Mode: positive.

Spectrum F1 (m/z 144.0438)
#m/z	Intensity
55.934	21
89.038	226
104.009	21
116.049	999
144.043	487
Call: Composition C9H6NO+; not identified further. Elutes at 286 s.
Fragment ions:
- 89.038 C7H5+ (loss of C2HNO)
- 116.049 C8H6N+ (loss of CO)
- 144.043 C9H6NO+ (precursor)

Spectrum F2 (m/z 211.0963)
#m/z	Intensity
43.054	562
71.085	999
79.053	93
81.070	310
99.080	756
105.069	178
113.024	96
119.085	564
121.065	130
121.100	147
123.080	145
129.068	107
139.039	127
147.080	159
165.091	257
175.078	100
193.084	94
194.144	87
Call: C11H15O4+; most likely C11H14O4 as [M+H]+. No structure assigned. Elutes at 296 s.
Chance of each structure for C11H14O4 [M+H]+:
- 9% 5-hexanoylfuran-2-carboxylic acid, CCCCCC(=O)c1ccc(C(=O)O)o1
- 3% 4-methylidene-5-oxo-2-pentylfuran-3-carboxylic acid, C=C1C(=O)OC(CCCCC)=C1C(=O)O
- 88% something else
Fragment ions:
- 43.054 C3H7+
- 71.085 C5H11+
- 81.070 C6H9+
- 99.080 C6H11O+
- 105.069 C8H9+
- 113.024 C5H5O3+ (loss of C6H10O)
- 119.085 C9H11+ (loss of C2H4O4)
- 121.065 C8H9O+ (loss of C3H6O3)
- 121.100 C9H13+ (loss of C2H2O4)
- 123.080 C8H11O+ (loss of C3H4O3)
- 139.039 C7H7O3+ (loss of C4H8O)
- 147.080 C10H11O+ (loss of CH2O2 + H2O)
- 165.091 C10H13O2+ (loss of CH2O2)

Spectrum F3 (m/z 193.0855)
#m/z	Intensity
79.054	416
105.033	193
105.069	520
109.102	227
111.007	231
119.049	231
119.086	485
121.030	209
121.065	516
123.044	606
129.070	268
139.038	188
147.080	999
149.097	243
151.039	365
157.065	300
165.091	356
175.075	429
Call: Composition C11H13O3+; not identified further. Elutes at 297 s.
Fragment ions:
- 79.054 C6H7+
- 105.033 C7H5O+ (loss of C4H8O2)
- 105.069 C8H9+ (loss of C3H4O3)
- 109.102 C8H13+ (loss of C3O3)
- 111.007 C5H3O3+ (loss of C6H10)
- 119.049 C8H7O+ (loss of C3H6O2)
- 119.086 C9H11+ (loss of C2H2O3)
- 121.065 C8H9O+ (loss of C3H4O2)
- 123.044 C7H7O2+ (loss of C4H6O)
- 129.070 C10H9+ (loss of CH2O2 + H2O)
- 139.038 C7H7O3+ (loss of C4H6)
- 147.080 C10H11O+ (loss of CH2O2)
- 151.039 C8H7O3+ (loss of C3H6)
- 157.065 C11H9O+ (loss of 2 H2O)
- 165.091 C10H13O2+ (loss of CO)
- 175.075 C11H11O2+ (loss of H2O)

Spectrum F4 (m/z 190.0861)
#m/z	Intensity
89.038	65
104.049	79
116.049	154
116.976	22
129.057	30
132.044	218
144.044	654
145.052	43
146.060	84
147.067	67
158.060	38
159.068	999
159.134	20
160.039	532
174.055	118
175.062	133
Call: Composition C11H12NO2+; not identified further. Elutes at 290 s.
Fragment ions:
- 89.038 C7H5+
- 104.049 C7H6N+ (loss of C4H6O2)
- 116.049 C8H6N+ (loss of C3H6O2)
- 132.044 C8H6NO+ (loss of C3H6O)
- 144.044 C9H6NO+ (loss of C2H6O)
- 146.060 C9H8NO+ (loss of C2H4O)
- 159.068 C10H9NO+•
- 160.039 C9H6NO2+ (loss of C2H6)
- 174.055 C10H8NO2+ (loss of CH4)
- 175.062 C10H9NO2+•

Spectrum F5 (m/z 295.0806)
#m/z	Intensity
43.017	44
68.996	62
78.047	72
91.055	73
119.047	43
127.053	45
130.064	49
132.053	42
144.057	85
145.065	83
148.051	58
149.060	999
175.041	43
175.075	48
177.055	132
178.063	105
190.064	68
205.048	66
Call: C14H14O7, [M+H]+: COc1cc(OC)c2c(=O)oc(CC(O)C(=O)O)cc2c1 or an isomer (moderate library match). Elutes at 294 s.
Fragment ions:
- 91.055 C7H7+
- 145.065 C10H9O+
- 149.060 C9H9O2+
- 175.075 C11H11O2+
- 177.055 C10H9O3+
- 178.063 C10H10O3+•
- 205.048 C11H9O4+ (loss of C3H6O3)

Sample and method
Source: Aspergillus section Flavi
MS platform: Agilent Quadrupole Time-of-Flight LC/MS
Preparation in this study: Three-point inoculation on CYA, 7 days at 25 C in the dark; plugs extracted with isopropanol:ethyl acetate (1:3) with 1% formic acid, sonicated, dried, redissolved in methanol; Agilent QTOF LC-MS/MS, positive ESI.
Material: agar culture plugs
Extract: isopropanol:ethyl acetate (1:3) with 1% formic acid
Medium: Czapek yeast agar (CYA)
Time: 7 days
Study: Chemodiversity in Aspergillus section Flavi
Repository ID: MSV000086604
